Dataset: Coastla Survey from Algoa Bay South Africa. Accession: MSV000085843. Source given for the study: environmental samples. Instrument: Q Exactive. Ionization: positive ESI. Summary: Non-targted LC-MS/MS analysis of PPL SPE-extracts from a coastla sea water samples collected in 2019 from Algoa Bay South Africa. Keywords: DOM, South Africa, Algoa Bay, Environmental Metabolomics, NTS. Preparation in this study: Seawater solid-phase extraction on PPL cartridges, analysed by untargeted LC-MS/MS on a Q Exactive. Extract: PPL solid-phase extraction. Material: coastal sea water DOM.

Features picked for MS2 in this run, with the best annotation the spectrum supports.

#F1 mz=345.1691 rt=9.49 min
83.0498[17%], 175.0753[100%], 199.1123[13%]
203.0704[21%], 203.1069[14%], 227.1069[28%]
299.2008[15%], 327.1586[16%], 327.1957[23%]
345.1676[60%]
Ion formula C20H25O5+; adduct and structure open. Estimated probability 1.00.
Peaks: 83.0498 = C5H7O+; 175.0753 = C11H11O2+; 199.1123 = C14H15O+; 203.0704 = C12H11O3+; 203.1069 = C13H15O2+; 227.1069 = C15H15O2+; 345.1676 = C20H25O5+ precursor

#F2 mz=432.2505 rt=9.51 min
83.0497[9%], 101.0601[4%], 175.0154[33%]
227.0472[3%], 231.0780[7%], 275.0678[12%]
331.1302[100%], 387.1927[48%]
No confident match or formula.

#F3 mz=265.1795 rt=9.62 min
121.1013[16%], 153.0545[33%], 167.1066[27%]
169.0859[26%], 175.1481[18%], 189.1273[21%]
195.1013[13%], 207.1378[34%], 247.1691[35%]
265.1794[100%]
Ion formula C16H25O3+; adduct and structure open. Estimated probability 0.98.
Peaks: 121.1013 = C9H13+; 153.0545 = C8H9O3+; 167.1066 = C10H15O2+ (loss of C6H10O); 169.0859 = C9H13O3+ (loss of C7H12); 175.1481 = C13H19+ (loss of C3H6O3); 189.1273 = C13H17O+ (loss of C3H8O2); 195.1013 = C11H15O3+ (loss of C5H10); 207.1378 = C13H19O2+ (loss of C3H6O); 247.1691 = C16H23O2+ (loss of H2O); 265.1794 = C16H25O3+ precursor

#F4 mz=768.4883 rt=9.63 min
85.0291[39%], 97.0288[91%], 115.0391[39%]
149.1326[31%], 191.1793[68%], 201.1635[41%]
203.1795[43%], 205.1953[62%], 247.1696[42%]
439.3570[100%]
Level 3: related to the [M+NH4]+ ion of Zingibroside R1, CC1(C)CCC2(C(=O)O)CCC3(C)C(=CCC4C5(C)CCC(OC6OC(C(=O)O)C(O)C(O)C6OC6OC(CO)C(O)C(O)C6O)C(C)(C)C5CCC43C)C2C1, with -CO2 (-43.9898 Da). Likely C41H66O12, observed as [M+NH4]+. Suggests a carboxyl group missing. The link is tentative.
Peaks: 85.0291 = C4H5O2+; 97.0288 = C5H5O2+; 115.0391 = C5H7O3+; 149.1326 = C11H17+; 191.1793 = C14H23+; 201.1635 = C15H21+; 203.1795 = C15H23+; 205.1953 = C15H25+; 247.1696 = C16H23O2+; 439.3570 = C30H47O2+

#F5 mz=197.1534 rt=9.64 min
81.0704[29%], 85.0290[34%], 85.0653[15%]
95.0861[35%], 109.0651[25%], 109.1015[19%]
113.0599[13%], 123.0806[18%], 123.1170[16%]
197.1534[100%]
Ion formula C12H21O2+; adduct and structure open. Estimated probability 1.00.
Peaks: 81.0704 = C6H9+; 85.0290 = C4H5O2+; 85.0653 = C5H9O+; 95.0861 = C7H11+; 109.0651 = C7H9O+ (loss of C5H12O); 109.1015 = C8H13+ (loss of C4H8O2); 113.0599 = C6H9O2+ (loss of C6H12); 123.0806 = C8H11O+ (loss of C4H10O); 123.1170 = C9H15+ (loss of C3H6O2); 197.1534 = C12H21O2+ precursor

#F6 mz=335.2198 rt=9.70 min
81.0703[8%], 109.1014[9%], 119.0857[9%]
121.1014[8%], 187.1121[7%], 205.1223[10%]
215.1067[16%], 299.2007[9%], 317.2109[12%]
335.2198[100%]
Unassigned.

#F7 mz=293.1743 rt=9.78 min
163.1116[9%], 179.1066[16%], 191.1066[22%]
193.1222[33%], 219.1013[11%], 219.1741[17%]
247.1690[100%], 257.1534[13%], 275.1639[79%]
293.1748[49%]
Level 3: related to the [M+H]+ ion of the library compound, CC(C(=O)O)=C1CCC2(C)CCC(=O)C(C)C2C1=O, with +C2H4 (+28.0313 Da). That gives C17H24O4 ([M+H]+). The formula is firmer than the structure.
Peaks: 163.1116 = C11H15O+; 179.1066 = C11H15O2+; 191.1066 = C12H15O2+; 219.1741 = C15H23O+ (loss of C2H2O3); 247.1690 = C16H23O2+ (loss of CH2O2); 257.1534 = C17H21O2+ (loss of 2 H2O); 275.1639 = C17H23O3+ (loss of H2O); 293.1748 = C17H25O4+ precursor

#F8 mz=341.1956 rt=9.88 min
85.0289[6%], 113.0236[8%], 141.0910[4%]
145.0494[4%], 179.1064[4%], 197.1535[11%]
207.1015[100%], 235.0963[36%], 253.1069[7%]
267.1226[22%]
C18H29O6+; most likely C18H28O6 as [M+H]+. No structure assigned. Estimated probability 0.90.
Peaks: 85.0289 = C4H5O2+; 113.0236 = C5H5O3+; 145.0494 = C6H9O4+; 197.1535 = C12H21O2+; 207.1015 = C12H15O3+; 253.1069 = C13H17O5+ (loss of C5H12O); 267.1226 = C14H19O5+ (loss of C4H10O)

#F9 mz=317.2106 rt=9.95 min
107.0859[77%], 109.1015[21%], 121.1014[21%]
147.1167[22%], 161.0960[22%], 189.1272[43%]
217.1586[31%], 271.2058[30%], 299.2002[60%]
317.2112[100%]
Ion formula C20H29O3+; adduct and structure open. Estimated probability 1.00.
Peaks: 107.0859 = C8H11+; 109.1015 = C8H13+; 121.1014 = C9H13+; 147.1167 = C11H15+; 161.0960 = C11H13O+; 189.1272 = C13H17O+; 217.1586 = C15H21O+; 271.2058 = C19H27O+ (loss of CH2O2); 317.2112 = C20H29O3+ precursor

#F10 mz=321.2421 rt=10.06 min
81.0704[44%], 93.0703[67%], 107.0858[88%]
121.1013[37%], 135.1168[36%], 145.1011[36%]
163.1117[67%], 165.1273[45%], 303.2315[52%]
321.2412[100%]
C20H33O3+; most likely C20H32O3 as [M+H]+. No structure assigned. Estimated probability 0.88.
Peaks: 81.0704 = C6H9+; 93.0703 = C7H9+; 107.0858 = C8H11+; 121.1013 = C9H13+; 135.1168 = C10H15+; 163.1117 = C11H15O+; 165.1273 = C11H17O+; 321.2412 = C20H33O3+ precursor
Structure candidates for C20H32O3 [M+H]+, most likely first: 10% CC1=C(CCC(C)CC(=O)O)C2(C)CCCC(C)(C)C2C(=O)C1; 7% 11-(3,4-dimethyl-5-propylfuran-2-yl)undec-10-enoic acid, CCCc1oc(C=CCCCCCCCCC(=O)O)c(C)c1C; 83% not listed

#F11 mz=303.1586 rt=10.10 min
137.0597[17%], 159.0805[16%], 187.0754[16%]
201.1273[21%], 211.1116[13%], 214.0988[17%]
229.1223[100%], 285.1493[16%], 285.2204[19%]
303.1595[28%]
Ion formula C18H23O4+; adduct and structure open. Estimated probability 1.00.
Peaks: 137.0597 = C8H9O2+; 159.0805 = C11H11O+; 187.0754 = C12H11O2+; 201.1273 = C14H17O+; 211.1116 = C15H15O+ (loss of C3H8O3); 214.0988 = C14H14O2+•; 229.1223 = C15H17O2+ (loss of C3H6O2); 285.1493 = C18H21O3+ (loss of H2O); 303.1595 = C18H23O4+ precursor

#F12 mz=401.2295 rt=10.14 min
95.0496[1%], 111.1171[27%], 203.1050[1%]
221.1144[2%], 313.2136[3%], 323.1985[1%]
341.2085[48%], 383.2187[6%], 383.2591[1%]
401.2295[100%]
C22H34NaO5+; most likely C22H34O5 as [M+Na]+. No structure assigned. Estimated probability 0.96.
Peaks: 111.1171 = C8H15+; 313.2136 = C19H30NaO2+ (loss of C3H4O3); 341.2085 = C20H30NaO3+ (loss of C2H4O2); 401.2295 = C22H34NaO5+ precursor

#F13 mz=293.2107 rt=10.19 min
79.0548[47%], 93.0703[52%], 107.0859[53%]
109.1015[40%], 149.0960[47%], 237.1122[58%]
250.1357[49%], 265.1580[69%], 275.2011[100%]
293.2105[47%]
Ion formula C18H29O3+; adduct and structure open. Class: Fatty Acyls. Estimated probability 1.00.
Peaks: 79.0548 = C6H7+; 93.0703 = C7H9+; 107.0859 = C8H11+; 109.1015 = C8H13+; 149.0960 = C10H13O+; 275.2011 = C18H27O2+ (loss of H2O); 293.2105 = C18H29O3+ precursor

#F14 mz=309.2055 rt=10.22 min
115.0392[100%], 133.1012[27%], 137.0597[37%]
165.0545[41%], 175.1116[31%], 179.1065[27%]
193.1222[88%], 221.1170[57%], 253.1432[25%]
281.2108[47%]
Ion formula C18H29O4+; adduct and structure open. Estimated probability 1.00.
Peaks: 115.0392 = C5H7O3+; 137.0597 = C8H9O2+; 165.0545 = C9H9O3+; 175.1116 = C12H15O+; 179.1065 = C11H15O2+; 193.1222 = C12H17O2+; 221.1170 = C13H17O3+ (loss of C5H12O); 253.1432 = C14H21O4+ (loss of C4H8); 281.2108 = C17H29O3+ (loss of CO)

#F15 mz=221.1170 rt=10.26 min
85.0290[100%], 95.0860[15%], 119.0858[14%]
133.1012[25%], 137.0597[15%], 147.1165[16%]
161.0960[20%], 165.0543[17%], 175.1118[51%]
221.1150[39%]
Ion formula C13H17O3+; adduct and structure open. Estimated probability 1.00.
Peaks: 85.0290 = C4H5O2+; 95.0860 = C7H11+; 119.0858 = C9H11+; 137.0597 = C8H9O2+ (loss of C5H8O); 147.1165 = C11H15+ (loss of C2H2O3); 161.0960 = C11H13O+ (loss of C2H4O2); 165.0543 = C9H9O3+ (loss of C4H8); 175.1118 = C12H15O+ (loss of CH2O2)

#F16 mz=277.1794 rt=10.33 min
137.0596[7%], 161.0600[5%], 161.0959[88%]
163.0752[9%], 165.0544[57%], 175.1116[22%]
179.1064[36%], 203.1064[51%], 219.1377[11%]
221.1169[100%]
Ion formula C17H25O3+; adduct and structure open. Estimated probability 1.00.
Peaks: 137.0596 = C8H9O2+; 161.0600 = C10H9O2+; 161.0959 = C11H13O+; 163.0752 = C10H11O2+; 165.0544 = C9H9O3+; 175.1116 = C12H15O+; 179.1064 = C11H15O2+ (loss of C6H10O); 203.1064 = C13H15O2+ (loss of C4H10O); 219.1377 = C14H19O2+ (loss of C3H6O); 221.1169 = C13H17O3+ (loss of C4H8)
Structure candidates for C17H24O3 [M+H]+, most likely first: 10% CC(C)(C)C1=CC(=CC(=O)CO)C=C(C(C)(C)C)C1=O; 90% not listed

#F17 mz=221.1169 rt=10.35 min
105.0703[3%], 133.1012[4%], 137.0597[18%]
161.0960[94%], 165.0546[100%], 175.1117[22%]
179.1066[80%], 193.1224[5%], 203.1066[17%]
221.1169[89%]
Ion formula C13H17O3+; adduct and structure open. Estimated probability 1.00.
Peaks: 137.0597 = C8H9O2+ (loss of C5H8O); 161.0960 = C11H13O+ (loss of C2H4O2); 165.0546 = C9H9O3+ (loss of C4H8); 175.1117 = C12H15O+ (loss of CH2O2); 179.1066 = C11H15O2+ (loss of C2H2O); 193.1224 = C12H17O2+ (loss of CO); 203.1066 = C13H15O2+ (loss of H2O); 221.1169 = C13H17O3+ precursor

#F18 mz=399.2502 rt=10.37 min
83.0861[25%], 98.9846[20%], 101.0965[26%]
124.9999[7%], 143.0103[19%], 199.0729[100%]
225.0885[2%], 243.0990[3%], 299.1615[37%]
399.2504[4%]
Tri(butoxyethyl)phosphate, C18H39O7P, [M+H]+, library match (level 2). SMILES C(CCC)OCCOP(=O)(OCCOCCCC)OCCOCCCC.
Peaks: 83.0861 = C6H11+; 98.9846 = H4O4P+; 101.0965 = C6H13O+ from *CCOCCCC; 124.9999 = C2H6O4P+; 143.0103 = C2H8O5P+; 199.0729 = C6H16O5P+; 225.0885 = C8H18O5P+; 243.0990 = C8H20O6P+; 299.1615 = C12H28O6P+ from *OP(=O)(OCCOCCCC)OCCOCCCC; 399.2504 = C18H40O7P+ precursor

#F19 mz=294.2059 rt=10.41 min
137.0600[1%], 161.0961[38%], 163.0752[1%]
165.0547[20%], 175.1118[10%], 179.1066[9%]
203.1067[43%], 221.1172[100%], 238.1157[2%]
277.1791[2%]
Ion formula C17H28NO3+; adduct and structure open. Estimated probability 1.00.
Peaks: 161.0961 = C11H13O+; 165.0547 = C9H9O3+; 175.1118 = C12H15O+; 179.1066 = C11H15O2+; 221.1172 = C13H17O3+ (loss of C4H11N)

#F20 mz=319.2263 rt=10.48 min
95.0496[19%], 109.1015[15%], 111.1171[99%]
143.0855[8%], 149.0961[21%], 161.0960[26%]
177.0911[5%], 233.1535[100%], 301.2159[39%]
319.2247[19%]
Ion formula C20H31O3+; adduct and structure open. Estimated probability 0.99.
Peaks: 95.0496 = C6H7O+; 109.1015 = C8H13+; 111.1171 = C8H15+; 143.0855 = C11H11+; 149.0961 = C10H13O+; 161.0960 = C11H13O+; 177.0911 = C11H13O2+; 233.1535 = C15H21O2+ (loss of C5H10O); 301.2159 = C20H29O2+ (loss of H2O); 319.2247 = C20H31O3+ precursor

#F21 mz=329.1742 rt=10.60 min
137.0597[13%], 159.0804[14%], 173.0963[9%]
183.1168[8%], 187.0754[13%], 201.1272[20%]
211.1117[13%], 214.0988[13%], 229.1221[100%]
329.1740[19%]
Ion formula C20H25O4+; adduct and structure open. Class: Prenol lipids. Estimated probability 1.00.
Peaks: 137.0597 = C8H9O2+; 159.0804 = C11H11O+; 173.0963 = C12H13O+; 183.1168 = C14H15+; 187.0754 = C12H11O2+; 201.1272 = C14H17O+; 211.1117 = C15H15O+; 214.0988 = C14H14O2+•; 229.1221 = C15H17O2+; 329.1740 = C20H25O4+ precursor

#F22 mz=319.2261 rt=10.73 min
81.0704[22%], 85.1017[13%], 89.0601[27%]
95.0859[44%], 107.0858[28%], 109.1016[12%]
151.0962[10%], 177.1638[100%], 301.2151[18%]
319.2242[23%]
Ion formula C20H31O3+; adduct and structure open. Estimated probability 1.00.
Peaks: 81.0704 = C6H9+; 85.1017 = C6H13+; 95.0859 = C7H11+; 107.0858 = C8H11+; 109.1016 = C8H13+; 177.1638 = C13H21+; 319.2242 = C20H31O3+ precursor

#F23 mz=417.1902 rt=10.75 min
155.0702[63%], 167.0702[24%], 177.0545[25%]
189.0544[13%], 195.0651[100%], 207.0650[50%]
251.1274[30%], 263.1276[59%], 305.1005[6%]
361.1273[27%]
Level 3: related to the [M+H]+ ion of Arzanol, CCc1oc(=O)c(Cc2c(O)c(CC=C(C)C)c(O)c(C(C)=O)c2O)c(O)c1C, with +CH2 (+14.0157 Da). So [M+H]+ of C23H28O7. The scaffold is a hypothesis.
Peaks: 155.0702 = C8H11O3+; 167.0702 = C9H11O3+; 195.0651 = C10H11O4+; 207.0650 = C11H11O4+; 251.1274 = C14H19O4+; 263.1276 = C15H19O4+

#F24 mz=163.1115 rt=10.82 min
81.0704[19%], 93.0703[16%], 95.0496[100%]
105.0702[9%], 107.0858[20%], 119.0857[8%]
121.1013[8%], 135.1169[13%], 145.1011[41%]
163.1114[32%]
Ion formula C11H15O+; adduct and structure open. Estimated probability 1.00.
Peaks: 81.0704 = C6H9+ (loss of C5H6O); 93.0703 = C7H9+ (loss of C4H6O); 95.0496 = C6H7O+ (loss of C5H8); 105.0702 = C8H9+ (loss of C3H6O); 107.0858 = C8H11+ (loss of C3H4O); 119.0857 = C9H11+ (loss of C2H4O); 121.1013 = C9H13+ (loss of C2H2O); 135.1169 = C10H15+ (loss of CO); 163.1114 = C11H15O+ precursor

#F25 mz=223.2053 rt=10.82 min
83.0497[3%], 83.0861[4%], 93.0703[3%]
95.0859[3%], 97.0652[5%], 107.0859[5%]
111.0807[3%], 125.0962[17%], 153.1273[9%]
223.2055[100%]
Ion formula C15H27O+; adduct and structure open. Estimated probability 1.00.
Peaks: 83.0497 = C5H7O+; 83.0861 = C6H11+; 93.0703 = C7H9+; 95.0859 = C7H11+; 97.0652 = C6H9O+; 107.0859 = C8H11+; 111.0807 = C7H11O+; 125.0962 = C8H13O+ (loss of C7H14); 153.1273 = C10H17O+ (loss of C5H10); 223.2055 = C15H27O+ precursor

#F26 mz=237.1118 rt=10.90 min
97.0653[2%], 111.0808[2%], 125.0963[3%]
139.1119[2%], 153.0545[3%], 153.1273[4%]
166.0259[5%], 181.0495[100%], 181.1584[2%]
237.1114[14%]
Ion formula C13H17O4+; adduct and structure open. Estimated probability 0.99.
Peaks: 181.0495 = C9H9O4+ (loss of C4H8); 237.1114 = C13H17O4+ precursor

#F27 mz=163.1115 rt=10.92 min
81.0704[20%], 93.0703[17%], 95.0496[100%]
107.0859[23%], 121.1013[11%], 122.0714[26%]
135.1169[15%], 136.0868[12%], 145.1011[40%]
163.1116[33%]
Ion formula C11H15O+; adduct and structure open. Estimated probability 1.00.
Peaks: 81.0704 = C6H9+ (loss of C5H6O); 93.0703 = C7H9+ (loss of C4H6O); 95.0496 = C6H7O+ (loss of C5H8); 107.0859 = C8H11+ (loss of C3H4O); 121.1013 = C9H13+ (loss of C2H2O); 135.1169 = C10H15+ (loss of CO); 163.1116 = C11H15O+ precursor

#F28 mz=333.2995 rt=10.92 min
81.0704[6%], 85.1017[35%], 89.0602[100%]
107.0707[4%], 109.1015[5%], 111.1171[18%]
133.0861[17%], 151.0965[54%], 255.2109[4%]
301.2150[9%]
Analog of Triethylene Glycol Monododecyl Ether (CCCCCCCCCCCCOCCOCCOCCO); mass difference +14.0157, +CH2. Formula C19H40O4, [M+H]+. Treat the relationship as a lead only.
Peaks: 85.1017 = C6H13+; 107.0707 = C4H11O3+; 111.1171 = C8H15+; 151.0965 = C6H15O4+

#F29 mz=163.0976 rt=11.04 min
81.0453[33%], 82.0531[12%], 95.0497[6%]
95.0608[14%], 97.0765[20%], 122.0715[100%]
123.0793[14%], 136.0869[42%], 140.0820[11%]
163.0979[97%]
Ion formula C8H11N4+; adduct and structure open. Estimated probability 1.00.
Peaks: 81.0453 = C4H5N2+ (loss of C4H6N2); 95.0608 = C5H7N2+ (loss of C3H4N2); 97.0765 = C5H9N2+ (loss of C3H2N2); 122.0715 = C6H8N3+ (loss of C2H3N); 123.0793 = C6H9N3+•; 136.0869 = C7H10N3+ (loss of HCN); 163.0979 = C8H11N4+ precursor

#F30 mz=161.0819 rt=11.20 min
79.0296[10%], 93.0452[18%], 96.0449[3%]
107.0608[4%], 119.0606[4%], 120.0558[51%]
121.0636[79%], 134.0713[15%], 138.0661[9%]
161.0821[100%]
Ion formula C8H9N4+; adduct and structure open. Estimated probability 1.00.
Peaks: 79.0296 = C4H3N2+ (loss of C4H6N2); 93.0452 = C5H5N2+ (loss of C3H4N2); 107.0608 = C6H7N2+ (loss of C2H2N2); 119.0606 = C7H7N2+ (loss of CH2N2); 120.0558 = C6H6N3+ (loss of C2H3N); 121.0636 = C6H7N3+•; 134.0713 = C7H8N3+ (loss of HCN); 161.0821 = C8H9N4+ precursor
